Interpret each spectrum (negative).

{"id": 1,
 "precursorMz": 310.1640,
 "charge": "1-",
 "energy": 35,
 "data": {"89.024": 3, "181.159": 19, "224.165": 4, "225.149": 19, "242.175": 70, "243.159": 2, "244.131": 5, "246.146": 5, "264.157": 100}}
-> Composition C14H25NNaO5-; not identified further. Likely class: Fatty Acyls. This ion alone may not settle the call. Retention time: 9.3 min.
Peaks:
- 264.157 = C13H23NNaO3- (CH2O2 lost)
- 246.146 = C13H21NNaO2- (CH2O2 + H2O lost)
- 242.175 = C13H24NO3- (CHNaO2 lost)
- 225.149 = C13H21O3- (CH4NNaO2 lost)
- 224.165 = C13H22NO2- (CH3NaO3 lost)
- 181.159 = C12H21O- (C2H4NNaO4 lost)

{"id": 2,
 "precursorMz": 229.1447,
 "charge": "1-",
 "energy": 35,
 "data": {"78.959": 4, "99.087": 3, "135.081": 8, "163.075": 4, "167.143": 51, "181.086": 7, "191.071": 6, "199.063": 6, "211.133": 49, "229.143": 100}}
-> Composition C12H21O4-; not identified further. Likely class: Fatty Acyls. Retention time: 9.5 min.
Peaks:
- 229.143 = C12H21O4- (precursor)
- 211.133 = C12H19O3- (H2O lost)
- 181.086 = C10H13O3- (C2H8O lost)
- 167.143 = C11H19O- (CH2O3 lost)
- 163.075 = C10H11O2- (C2H10O2 lost)
- 135.081 = C9H11O- (C3H10O3 lost)

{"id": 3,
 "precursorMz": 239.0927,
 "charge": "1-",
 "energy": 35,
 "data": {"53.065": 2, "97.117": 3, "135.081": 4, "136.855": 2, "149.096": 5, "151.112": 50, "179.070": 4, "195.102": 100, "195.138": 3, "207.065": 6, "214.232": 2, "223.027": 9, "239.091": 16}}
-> Composition C12H15O5-; not identified further. Likely class: Fatty Acyls. Retention time: 9.4 min.
Peaks:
- 239.091 = C12H15O5- (precursor)
- 207.065 = C11H11O4- (CH4O lost)
- 195.102 = C11H15O3- (CO2 lost)
- 151.112 = C10H15O- (C2O4 lost)
- 149.096 = C10H13O- (C2H2O4 lost)
- 135.081 = C9H11O- (C3H4O4 lost)

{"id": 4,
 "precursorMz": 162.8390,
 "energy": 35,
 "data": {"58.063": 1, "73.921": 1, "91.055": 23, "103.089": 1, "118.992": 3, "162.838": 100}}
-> Unknown. Retention time: 9.4 min.

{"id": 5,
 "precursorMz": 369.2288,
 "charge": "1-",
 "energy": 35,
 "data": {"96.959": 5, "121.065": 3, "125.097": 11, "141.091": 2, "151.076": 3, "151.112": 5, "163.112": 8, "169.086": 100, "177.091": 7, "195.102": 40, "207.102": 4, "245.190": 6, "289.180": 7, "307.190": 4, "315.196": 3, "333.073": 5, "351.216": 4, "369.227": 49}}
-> Neutral formula C20H34O6 ([M-H]-); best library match TXB2, SMILES CCCCCC(O)C=CC1OC(O)CC(O)C1CC=CCCCC(=O)O. Class: Fatty Acyls. Retention time: 9.3 min.
Peaks:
- 369.227 = C20H33O6- (precursor)
- 307.190 = C18H27O4- (C2H6O2 lost)
- 289.180 = C18H25O3- (C2H8O3 lost)
- 195.102 = C11H15O3- (C9H18O3 lost)
- 177.091 = C11H13O2- (C9H20O4 lost)
- 169.086 = C9H13O3-
- 151.112 = C10H15O-
- 151.076 = C9H11O2-
- 141.091 = C8H13O2-
- 125.097 = C8H13O-

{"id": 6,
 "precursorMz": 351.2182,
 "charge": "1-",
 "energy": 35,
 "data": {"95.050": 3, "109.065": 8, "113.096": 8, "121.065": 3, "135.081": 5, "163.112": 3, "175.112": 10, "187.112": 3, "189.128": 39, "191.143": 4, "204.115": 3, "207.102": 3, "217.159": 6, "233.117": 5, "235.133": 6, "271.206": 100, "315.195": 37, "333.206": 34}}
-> C20H32O5, seen as [M-H]-. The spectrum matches Prostaglandin E2, CCCCCC(O)C=CC1C(O)CC(=O)C1CC=CCCCC(=O)O (MSI level 2). The isomer prostaglandin h2 (CCCCCC(O)C=CC1C2CC(OO2)C1CC=CCCCC(=O)O) fits about as well. Class: Lipids and lipid-like molecules / Fatty Acyls. Retention time: 9.4 min.
Peaks:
- 333.206 = C20H29O4- (H2O lost)
- 315.195 = C20H27O3- (2 H2O lost)
- 271.206 = C19H27O- (CH4O4 lost)
- 235.133 = C14H19O3- (C6H12O2 lost)
- 233.117 = C14H17O3- (C6H14O2 lost)
- 217.159 = C15H21O- (C5H10O4 lost)
- 207.102 = C12H15O3- (C8H16O2 lost)
- 191.143 = C13H19O- (C7H12O4 lost)
- 189.128 = C13H17O- (C7H14O4 lost)
- 187.112 = C13H15O- (C7H16O4 lost)
- 175.112 = C12H15O- (C8H16O4 lost)
- 163.112 = C11H15O- (C9H16O4 lost)
- 135.081 = C9H11O-
- 121.065 = C8H9O-
- 113.096 = C7H13O-
- 109.065 = C7H9O-
- 95.050 = C6H7O-

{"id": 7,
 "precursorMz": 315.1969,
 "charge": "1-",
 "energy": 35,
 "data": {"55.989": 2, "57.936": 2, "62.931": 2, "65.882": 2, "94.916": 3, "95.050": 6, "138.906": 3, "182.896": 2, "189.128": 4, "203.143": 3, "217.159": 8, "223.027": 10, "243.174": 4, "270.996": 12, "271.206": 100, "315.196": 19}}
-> Level 3: C20H28O3 | [M-H]- | 15-deoxy-PGJ2 or isomer | CCCCCC=CC=C1C(=O)C=CC1CC=CCCCC(=O)O The spectrum does not separate it from CCCCC=CC=CC1=C(C=CCCCCC(=O)O)CCC1=O. (Lipids and lipid-like molecules > Fatty Acyls). Retention time: 9.4 min.
Peaks:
- 315.196 = C20H27O3- (precursor)
- 271.206 = C19H27O- (CO2 lost)
- 243.174 = C17H23O- (C3H4O2 lost)
- 217.159 = C15H21O- (C5H6O2 lost)
- 203.143 = C14H19O- (C6H8O2 lost)
- 189.128 = C13H17O- (C7H10O2 lost)
- 95.050 = C6H7O-

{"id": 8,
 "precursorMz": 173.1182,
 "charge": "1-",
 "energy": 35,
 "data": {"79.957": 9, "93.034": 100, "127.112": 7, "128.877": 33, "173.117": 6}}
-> Composition C9H17O3-; not identified further. Retention time: 9.5 min.
Peaks:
- 173.117 = C9H17O3- (precursor)
- 127.112 = C8H15O- (CH2O2 lost)
- 93.034 = C6H5O- (C3H12O2 lost)

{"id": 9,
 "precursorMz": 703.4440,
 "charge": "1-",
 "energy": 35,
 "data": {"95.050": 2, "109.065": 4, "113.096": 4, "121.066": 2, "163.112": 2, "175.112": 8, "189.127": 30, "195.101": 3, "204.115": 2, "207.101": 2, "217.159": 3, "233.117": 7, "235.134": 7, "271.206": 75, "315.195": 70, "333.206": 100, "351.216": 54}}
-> Composition C40H63O10-; not identified further. Likely class: Fatty Acyls. Retention time: 9.4 min.
Peaks:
- 351.216 = C20H31O5-
- 333.206 = C20H29O4-
- 315.195 = C20H27O3-
- 271.206 = C19H27O-
- 233.117 = C14H17O3-
- 189.127 = C13H17O-
- 175.112 = C12H15O-

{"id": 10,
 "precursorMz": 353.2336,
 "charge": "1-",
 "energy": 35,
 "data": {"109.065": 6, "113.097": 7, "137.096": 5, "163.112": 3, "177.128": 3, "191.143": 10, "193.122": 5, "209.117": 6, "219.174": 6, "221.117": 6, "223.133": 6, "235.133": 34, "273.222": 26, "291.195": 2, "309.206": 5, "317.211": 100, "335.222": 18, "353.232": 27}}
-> [M-H]-, C20H34O5, CCCCCC(O)C=CC1C(O)CC(=O)C1CCCCCCC(=O)O, alprostadil [level 2] The spectrum does not separate it from Prostaglandin H1 (CCCCCC(O)C=CC1C2CC(OO2)C1CCCCCCC(=O)O). Belongs to Fatty Acyls. Retention time: 9.5 min.
Peaks:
- 353.232 = C20H33O5- (precursor)
- 335.222 = C20H31O4- (H2O lost)
- 317.211 = C20H29O3- (2 H2O lost)
- 273.222 = C19H29O- (CH4O4 lost)
- 235.133 = C14H19O3- (C6H14O2 lost)
- 223.133 = C13H19O3- (C7H14O2 lost)
- 221.117 = C13H17O3- (C7H16O2 lost)
- 219.174 = C15H23O- (C5H10O4 lost)
- 209.117 = C12H17O3- (C8H16O2 lost)
- 191.143 = C13H19O- (C7H14O4 lost)
- 177.128 = C12H17O- (C8H16O4 lost)
- 163.112 = C11H15O- (C9H18O4 lost)
- 137.096 = C9H13O-
- 113.097 = C7H13O-
- 109.065 = C7H9O-

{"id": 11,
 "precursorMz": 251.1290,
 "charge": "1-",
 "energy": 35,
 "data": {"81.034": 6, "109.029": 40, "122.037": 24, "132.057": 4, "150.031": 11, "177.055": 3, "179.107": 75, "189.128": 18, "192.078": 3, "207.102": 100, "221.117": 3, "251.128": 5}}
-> Likely formula C14H20O4 ([M-H]-, ion C14H19O4-). Retention time: 9.3 min.
Ranked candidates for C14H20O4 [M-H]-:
- Frequentin, CCCC=CC=CC1CC(O)C(O)C(=O)C1C=O, p=0.30
- CC1CCCCC2C(=O)C=CC(O)C2CC(=O)O1, p=0.13
- Violaceoid F, CCCCCC=CC1=C(CO)C(=O)C2OC2C1O, p=0.03
- other, p=0.54
Peaks:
- 251.128 = C14H19O4- (precursor)
- 207.102 = C12H15O3- (C2H4O lost)
- 189.128 = C13H17O- (CH2O3 lost)
- 179.107 = C11H15O2- (C3H4O2 lost)
- 150.031 = C8H6O3-•
- 122.037 = C7H6O2-•
- 109.029 = C6H5O2- (C8H14O2 lost)
- 81.034 = C5H5O- (C9H14O3 lost)

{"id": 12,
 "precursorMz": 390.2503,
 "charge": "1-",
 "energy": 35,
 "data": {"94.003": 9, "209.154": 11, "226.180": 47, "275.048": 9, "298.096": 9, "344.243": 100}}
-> Best ion formula, uncertain: C19H36NO7-. Retention time: 9.3 min.
Peaks:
- 344.243 = C18H34NO5- (CH2O2 lost)
- 226.180 = C13H24NO2- (C6H12O5 lost)
- 209.154 = C13H21O2- (C6H15NO5 lost)

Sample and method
Organism: Homo sapiens
Instrument: Thermo Fusion Tribrid Orbitrap
This injection: material: colon biopsy; clinical group: non-IBD control; treatment: none (non-IBD control); chromatography: Reversed phase; ACQUITY UPLC CSH C18 (100 x 1 mm, 1.7 um); sample source: Biopsy; factor: Control
Study: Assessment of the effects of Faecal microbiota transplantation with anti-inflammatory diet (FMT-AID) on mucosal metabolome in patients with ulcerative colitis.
